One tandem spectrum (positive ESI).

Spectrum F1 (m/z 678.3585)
129.073: 3
136.047: 3
145.069: 3
155.055: 4 [C4H11O6+]
157.082: 3
169.083: 4 [C7H14NaO3+]
171.052: 5 [C8H8N2NaO+]
197.082: 9 [C10H13O4+]
233.110: 6 [C7H18N2NaO5+]
234.113: 3 [C13H16NO3+]
244.112: 3 [C18H14N+]
261.107: 5 [C10H17N2O6+]
262.110: 4 [C17H14N2O+•]
302.158: 14 [C12H25NNaO6+]
303.161: 3
332.160: 4 [C17H22N3O4+]
349.188: 3 [C20H26N2NaO2+]
360.157: 3
376.177: 3 [C20H26NO6+]
377.182: 5 [C17H29O9+]
511.248: 5 [C22H38N3NaO9+•]
548.246: 4 [C26H39NNaO10+]
565.271: 13 [C26H42N2NaO10+]
566.275: 4
661.332: 12 [C32H50N2NaO11+ (NH3 lost)]
662.335: 4
675.390: 6
678.358: 100 [C32H53N3NaO11+ (precursor)]
Best formula C32H53N3O11 as [M+Na]+; not identified further. Observed at 135 s.

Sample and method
Organism: Paenibacillus
MS platform: impact HD
Study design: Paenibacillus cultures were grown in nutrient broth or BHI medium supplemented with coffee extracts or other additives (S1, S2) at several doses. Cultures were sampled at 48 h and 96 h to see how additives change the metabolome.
Time: 48 h
Medium: BHI
Treatment: coffee extract
Material: bacterial culture extract
Title: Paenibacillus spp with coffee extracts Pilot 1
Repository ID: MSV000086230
